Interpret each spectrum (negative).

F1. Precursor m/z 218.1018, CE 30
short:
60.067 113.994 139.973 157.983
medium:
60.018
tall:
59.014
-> Composition C9H16NO5-; not identified further. Confidence 0.98. RT = 286 s.
Peak formulas, by exact mass: 59.014 = C2H3O2-

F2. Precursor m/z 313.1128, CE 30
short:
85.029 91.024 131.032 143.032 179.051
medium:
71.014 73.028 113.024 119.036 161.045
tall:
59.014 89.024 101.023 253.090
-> Ion C11H21O10-, likely [M+CH3COO]- of C9H18O8; structure open. Confidence 0.99. RT = 311 s.
Possible structures for C9H18O8 [M+CH3COO]- (probability): 0.27 OCC(O)COC1OC(CO)C(O)C(O)C1O | 0.12 2-(alpha-galactosyl)glycerol, OCC(CO)OC1OC(CO)C(O)C(O)C1O | 0.07 3-(2,3-dihydroxypropoxy)-6-(hydroxymethyl)oxane-2,4,5-triol, OCC(O)COC1C(O)OC(CO)C(O)C1O | 0.04 6-(2,3-dihydroxypropoxymethyl)oxane-2,3,4,5-tetrol, OCC(O)COCC1OC(O)C(O)C(O)C1O | 0.03 CC(O)(CO)OC1OC(CO)C(O)C(O)C1O | 0.47 not listed
Peak formulas, by exact mass: 253.090 = C9H17O8- (C2H4O2 lost) | 161.045 = C6H9O5- | 119.036 = C4H7O4- | 113.024 = C5H5O3- | 101.023 = C4H5O3- | 89.024 = C3H5O3- | 85.029 = C4H5O2- | 73.028 = C3H5O2- | 71.014 = C3H3O2- | 59.014 = C2H3O2-

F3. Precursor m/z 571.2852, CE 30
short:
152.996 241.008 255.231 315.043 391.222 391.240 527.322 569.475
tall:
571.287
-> Lipid: LPI 16:0 (C25H49O12P, [M-H]-). RT = 238 s.
Peak formulas, by exact mass: 571.287 = C25H48O12P- precursor | 391.240 = C23H36O3P- | 391.222 = C19H36O6P- | 255.231 = C16H31O2- | 152.996 = C3H6O5P-

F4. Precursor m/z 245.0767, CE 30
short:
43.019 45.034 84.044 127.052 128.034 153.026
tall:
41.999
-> Ion C9H13N2O6-, likely [M-H]- of C9H14N2O6; structure open. Class: Carboxylic acids and derivatives. Confidence 0.95. RT = 202 s.
Possible structures for C9H14N2O6 [M-H]- (probability): 0.19 CCOC(=O)C(=O)NC(CCC(N)=O)C(=O)O (in silico) | 0.81 not listed
Peak formulas, by exact mass: 128.034 = C5H6NO3- | 127.052 = C5H7N2O2- | 84.044 = C4H6NO- | 45.034 = C2H5O- | 43.019 = C2H3O- | 41.999 = CNO-

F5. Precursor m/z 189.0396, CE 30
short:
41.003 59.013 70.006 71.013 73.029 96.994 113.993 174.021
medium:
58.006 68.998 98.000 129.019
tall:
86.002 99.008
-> Composition C7H9O6-; not identified further. Confidence 0.91. RT = 220 s.
Peak formulas, by exact mass: 129.019 = C5H5O4- (C2H4O2 lost) | 99.008 = C4H3O3- (C3H6O3 lost) | 96.994 = C4HO3- (C3H8O3 lost) | 73.029 = C3H5O2- | 71.013 = C3H3O2- | 68.998 = C3HO2- | 41.003 = C2HO-

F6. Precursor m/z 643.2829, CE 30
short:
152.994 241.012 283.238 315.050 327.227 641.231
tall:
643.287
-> C31H49O12P, [M-H]-: LPI 22:6 or an isomer (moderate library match). Class: lysophosphatidylinositol. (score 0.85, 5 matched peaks). RT = 224 s.
Peak formulas, by exact mass: 643.287 = C31H48O12P- precursor | 152.994 = C3H6O5P-

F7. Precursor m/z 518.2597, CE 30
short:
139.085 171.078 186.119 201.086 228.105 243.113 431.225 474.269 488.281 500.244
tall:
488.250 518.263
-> Ion C25H36N5O7-, likely [M-H]- of C25H37N5O7; structure open. Class: Polypeptides. Confidence 0.96. RT = 262 s.
Peak formulas, by exact mass: 518.263 = C25H36N5O7- precursor | 488.250 = C24H34N5O6- (CH2O lost) | 474.269 = C24H36N5O5- (CO2 lost) | 431.225 = C22H31N4O5- (C3H5NO2 lost) | 243.113 = C14H15N2O2- | 228.105 = C14H14NO2- | 171.078 = C7H11N2O3-

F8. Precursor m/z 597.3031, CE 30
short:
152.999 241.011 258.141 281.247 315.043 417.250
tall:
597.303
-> LPI 18:1, C27H51O12P, [M-H]-; lysophosphatidylinositol by its class-specific fragments. RT = 235 s.
Peak formulas, by exact mass: 597.303 = C27H50O12P- precursor | 417.250 = C21H37O8- | 281.247 = C18H33O2- | 241.011 = C6H10O8P-

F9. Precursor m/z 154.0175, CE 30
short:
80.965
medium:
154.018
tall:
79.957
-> Ion C3H8NO4S-, likely [M-H]- of C3H9NO4S; structure open. Class: Organic sulfonic acids and derivatives. Confidence 1.00. RT = 282 s

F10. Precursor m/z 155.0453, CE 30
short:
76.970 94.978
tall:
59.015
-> Composition C6H7N2O3-; not identified further. Another ion of the same compound would help confirm this. Confidence 0.97. RT = 286 s.
Peak formulas, by exact mass: 59.015 = C2H3O2- (C4H4N2O lost)

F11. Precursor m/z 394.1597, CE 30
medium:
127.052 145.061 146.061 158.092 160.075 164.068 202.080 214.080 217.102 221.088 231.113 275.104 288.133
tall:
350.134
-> Ion C18H24N3O7-, likely [M-H]- of C18H25N3O7; structure open. Confidence 0.96. RT = 213 s.
Possible structures for C18H25N3O7 [M-H]- (probability): 0.20 Glu-Phe-Thr, CC(O)C(NC(=O)C(Cc1ccccc1)NC(=O)C(N)CCC(=O)O)C(=O)O | 0.80 not listed
Peak formulas, by exact mass: 350.134 = C16H20N3O6- (C2H4O lost) | 275.104 = C14H15N2O4- | 231.113 = C13H15N2O2- | 217.102 = C17H13- | 164.068 = C4H10N3O4- | 160.075 = C10H10NO- | 158.092 = C6H12N3O2- | 146.061 = C9H8NO- | 145.061 = C5H9N2O3- | 127.052 = C5H7N2O2-

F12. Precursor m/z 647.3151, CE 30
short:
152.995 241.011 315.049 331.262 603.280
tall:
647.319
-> Lipid: LPI 22:4 (C31H53O12P, [M-H]-). RT = 223 s.
Peak formulas, by exact mass: 647.319 = C31H52O12P- precursor | 331.262 = C22H35O2- | 241.011 = C6H10O8P- | 152.995 = C3H6O5P-

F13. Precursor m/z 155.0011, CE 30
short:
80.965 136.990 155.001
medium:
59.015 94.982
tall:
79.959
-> Composition C3H7O5S-; not identified further. Class: Organic sulfonic acids and derivatives. Confidence 1.00. RT = 203 s.
Peak formulas, by exact mass: 155.001 = C3H7O5S- precursor | 94.982 = CH3O3S- (C2H4O2 lost) | 59.015 = C2H3O2- (CH4O3S lost)

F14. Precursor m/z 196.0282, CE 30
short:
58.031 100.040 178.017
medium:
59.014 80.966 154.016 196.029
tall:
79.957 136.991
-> Ion C5H10NO5S-, likely [M-H]- of C5H11NO5S; structure open. Class: Organic sulfonic acids and derivatives. Confidence 0.99. RT = 213 s.
Possible structures for C5H11NO5S [M-H]- (probability): 0.06 CC(=O)NC(CO)CS(=O)(=O)O (in silico) | 0.05 3-[acetyl(hydroxy)amino]propane-1-sulfonic acid, CC(=O)N(O)CCCS(=O)(=O)O | 0.89 not listed
Peak formulas, by exact mass: 196.029 = C5H10NO5S- precursor | 178.017 = C5H8NO4S- (H2O lost) | 154.016 = C3H8NO4S- (C2H2O lost) | 136.991 = C3H5O4S- (C2H5NO lost) | 100.040 = C4H6NO2- (CH4O3S lost) | 80.966 = HO3S- | 59.014 = C2H3O2- | 58.031 = C2H4NO-

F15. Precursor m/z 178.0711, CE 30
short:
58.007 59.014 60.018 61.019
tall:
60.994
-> Composition C6H12NO5-; not identified further. Confidence 0.99. RT = 261 s.
Peak formulas, by exact mass: 60.994 = CHO3- | 59.014 = C2H3O2-

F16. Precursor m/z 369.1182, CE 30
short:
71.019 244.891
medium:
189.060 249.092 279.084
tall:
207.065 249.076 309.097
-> Composition C17H21O9-; not identified further. Confidence 0.95. RT = 287 s.
Peak formulas, by exact mass: 309.097 = C15H17O7- (C2H4O2 lost) | 279.084 = C14H15O6- (C3H6O3 lost) | 249.076 = C13H13O5- | 207.065 = C11H11O4-

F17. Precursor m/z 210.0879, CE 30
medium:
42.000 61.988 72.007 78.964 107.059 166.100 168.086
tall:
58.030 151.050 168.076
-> Composition C9H12N3O3-; not identified further. Class: Carboxylic acids and derivatives. Confidence 1.00. RT = 291 s.
Peak formulas, by exact mass: 168.076 = C7H10N3O2- (C2H2O lost) | 166.100 = C8H12N3O- (CO2 lost) | 151.050 = C7H7N2O2- (C2H5NO lost) | 72.007 = C2H2NO2- | 58.030 = C2H4NO- | 42.000 = CNO-

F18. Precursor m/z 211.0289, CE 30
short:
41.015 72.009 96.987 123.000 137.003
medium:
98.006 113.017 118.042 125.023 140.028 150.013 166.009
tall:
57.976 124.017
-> Ion C7H7N4O2S-, likely [M-H]- of C7H8N4O2S; structure open. Confidence 0.86. RT = 268 s.
Peak formulas, by exact mass: 166.009 = C6H4N3OS- (CH3NO lost) | 150.013 = C6H4N3S- (CH3NO2 lost) | 140.028 = C5H6N3S- (C2HNO2 lost) | 118.042 = C6H4N3- (CH3NO2S lost) | 113.017 = C4H5N2S- (C3H2N2O2 lost) | 98.006 = C4H4NS- | 96.987 = C3HN2S- | 57.976 = CNS-

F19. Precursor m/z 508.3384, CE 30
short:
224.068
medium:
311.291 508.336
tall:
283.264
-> Lipid: LPE 20:0 (C25H52NO7P, [M-H]-). RT = 185 s.
Peak formulas, by exact mass: 508.336 = C25H51NO7P- precursor | 283.264 = C18H35O2-

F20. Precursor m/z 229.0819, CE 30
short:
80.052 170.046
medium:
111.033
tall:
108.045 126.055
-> Tentative composition C9H13N2O5-. Confidence 0.51. RT = 207 s.
Peak formulas, by exact mass: 170.046 = C7H8NO4- (C2H5NO lost) | 126.055 = C6H8NO2- | 108.045 = C6H6NO- | 80.052 = C5H6N-

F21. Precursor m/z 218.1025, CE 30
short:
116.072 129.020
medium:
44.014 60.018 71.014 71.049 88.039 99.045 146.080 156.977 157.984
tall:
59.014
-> Level 3: C9H17NO5 | [M-H]- | pantothenic acid or isomer | CC(C)(CO)C(O)C(=O)NCCC(=O)O. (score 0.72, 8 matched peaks). RT = 258 s.
Peak formulas, by exact mass: 146.080 = C6H12NO3- (C3H4O2 lost) | 116.072 = C5H10NO2- | 99.045 = C5H7O2- | 88.039 = C3H6NO2- | 71.049 = C4H7O- | 71.014 = C3H3O2- | 59.014 = C2H3O2- | 44.014 = CH2NO-

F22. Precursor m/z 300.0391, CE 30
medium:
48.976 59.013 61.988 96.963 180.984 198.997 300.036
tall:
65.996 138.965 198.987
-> Composition C8H14NO9S-; not identified further. Class: Organooxygen compounds. Confidence 1.00. RT = 193 s.
Peak formulas, by exact mass: 300.036 = C8H14NO9S- precursor | 59.013 = C2H3O2- | 48.976 = HOS-

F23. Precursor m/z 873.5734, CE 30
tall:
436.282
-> Composition C42H87N2O12P2-; not identified further. Class: Glycerophospholipids. Another ion of the same compound would help confirm this. Confidence 0.98. RT = 182 s

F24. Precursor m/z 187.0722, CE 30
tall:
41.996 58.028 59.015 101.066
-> Composition C7H11N2O4-; not identified further. Confidence 1.00. RT = 264 s.
Peak formulas, by exact mass: 59.015 = C2H3O2- | 58.028 = C2H4NO-

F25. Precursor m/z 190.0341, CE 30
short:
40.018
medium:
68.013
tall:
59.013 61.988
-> Composition C6H8NO6-; not identified further. Confidence 0.95. RT = 197 s.
Peak formulas, by exact mass: 68.013 = C3H2NO- | 59.013 = C2H3O2- | 40.018 = C2H2N-

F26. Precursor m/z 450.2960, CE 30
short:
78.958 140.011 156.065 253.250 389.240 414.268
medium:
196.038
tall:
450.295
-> Composition C22H45NO6P-; not identified further. Class: Glycerophospholipids. Confidence 1.00. RT = 182 s.
Peak formulas, by exact mass: 450.295 = C22H45NO6P- precursor | 196.038 = C5H11NO5P- | 140.011 = C2H7NO4P- | 78.958 = O3P-

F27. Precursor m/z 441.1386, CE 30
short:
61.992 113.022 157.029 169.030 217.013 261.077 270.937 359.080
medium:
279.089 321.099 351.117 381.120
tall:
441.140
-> Composition C20H25O11-; not identified further. Confidence 0.96. RT = 293 s.
Peak formulas, by exact mass: 441.140 = C20H25O11- precursor | 381.120 = C18H21O9- (C2H4O2 lost) | 359.080 = C18H15O8- (C2H10O3 lost) | 321.099 = C16H17O7- | 279.089 = C14H15O6- | 261.077 = C14H13O5-

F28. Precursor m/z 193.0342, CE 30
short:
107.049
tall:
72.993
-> Composition C6H9O7-; not identified further. Confidence 0.96. RT = 283 s.
Peak formulas, by exact mass: 72.993 = C2HO3-

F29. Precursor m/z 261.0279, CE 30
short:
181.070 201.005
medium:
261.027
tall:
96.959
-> Ion C6H13O9S-, likely [M-H]- of C6H14O9S; structure open. Class: Organic sulfuric acids and derivatives. Confidence 1.00. RT = 216 s.
Possible structures for C6H14O9S [M-H]- (probability): 0.11 O=S(=O)(O)OCC(O)C(O)C(O)C(O)CO (in silico) | 0.89 not listed
Peak formulas, by exact mass: 261.027 = C6H13O9S- precursor | 96.959 = HO4S-

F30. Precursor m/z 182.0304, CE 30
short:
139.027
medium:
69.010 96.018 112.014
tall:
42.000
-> Ion C5H4N5O3-, likely [M-H]- of C5H5N5O3; structure open. Confidence 0.99. RT = 271 s.
Possible structures for C5H5N5O3 [M-H]- (probability): 0.23 Spiroiminodihydantoin, NC1=NC2(NC(=O)NC2=O)C(=O)N1 | 0.12 5-amino-3,7-dihydropurine-2,6,8-trione, NC12NC(=O)N=C1NC(=O)NC2=O | 0.05 2-amino-4-hydroxy-1,9-dihydropurine-6,8-dione, NC1=NC2(O)NC(=O)N=C2C(=O)N1 | 0.60 not listed
Peak formulas, by exact mass: 139.027 = C4H3N4O2- (HNCO lost) | 112.014 = C3H2N3O2- (C2H2N2O lost) | 69.010 = C2HN2O- | 42.000 = CNO-

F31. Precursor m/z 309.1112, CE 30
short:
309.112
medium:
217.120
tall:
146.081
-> Ion C11H21N2O6S-, likely [M-H]- of C11H22N2O6S; structure open. Class: Carboxylic acids and derivatives. Confidence 0.99. RT = 272 s.
Possible structures for C11H22N2O6S [M-H]- (probability): 0.23 CC(C)(CO)C(O)C(=O)NCCC(=O)NCCS(=O)O (in silico) | 0.77 not listed
Peak formulas, by exact mass: 309.112 = C11H21N2O6S- precursor | 217.120 = C9H17N2O4- (C2H4O2S lost) | 146.081 = C6H12NO3-

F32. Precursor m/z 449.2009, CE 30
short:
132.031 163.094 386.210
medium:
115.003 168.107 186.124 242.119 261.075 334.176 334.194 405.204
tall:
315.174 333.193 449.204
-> Ion C21H29N4O7-, likely [M-H]- of C21H30N4O7; structure open. Class: Polypeptides. Confidence 0.95. RT = 302 s.
Peak formulas, by exact mass: 449.204 = C21H29N4O7- precursor | 334.176 = C17H24N3O4- | 315.174 = C18H23N2O3- | 242.119 = C15H16NO2- | 186.124 = C8H16N3O2- | 132.031 = C4H6NO4- | 115.003 = C4H3O4-

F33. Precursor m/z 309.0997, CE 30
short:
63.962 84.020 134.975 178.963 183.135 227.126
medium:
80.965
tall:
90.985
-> Ion C12H21O7S-, likely [M-H]- of C12H22O7S; structure open. Class: Fatty Acyls. Confidence 0.99. RT = 198 s.
Possible structures for C12H22O7S [M-H]- (probability): 0.16 4-(2-ethylhexoxy)-4-oxo-2-sulfobutanoic acid, CCCCC(CC)COC(=O)CC(C(=O)O)S(=O)(=O)O | 0.12 4-(2-ethylhexoxy)-4-oxo-3-sulfobutanoic acid, CCCCC(CC)COC(=O)C(CC(=O)O)S(=O)(=O)O | 0.08 4-octoxy-4-oxo-3-sulfobutanoic acid, CCCCCCCCOC(=O)C(CC(=O)O)S(=O)(=O)O | 0.05 4-octan-2-yloxy-4-oxo-3-sulfobutanoic acid, CCCCCCC(C)OC(=O)C(CC(=O)O)S(=O)(=O)O | 0.59 not listed
Peak formulas, by exact mass: 227.126 = C12H19O4- (H2O3S lost) | 90.985 = C2H3O2S- | 80.965 = HO3S-

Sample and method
Organism listed for the study: Galaxea fascicularis, Clavularia inflata
MS platform: ABI Sciex 6600 TripleTOF
Time: 72 h
Treatment: control (27 °C)
Method: HILIC, negative mode
Material: whole coral holobiont
Sample: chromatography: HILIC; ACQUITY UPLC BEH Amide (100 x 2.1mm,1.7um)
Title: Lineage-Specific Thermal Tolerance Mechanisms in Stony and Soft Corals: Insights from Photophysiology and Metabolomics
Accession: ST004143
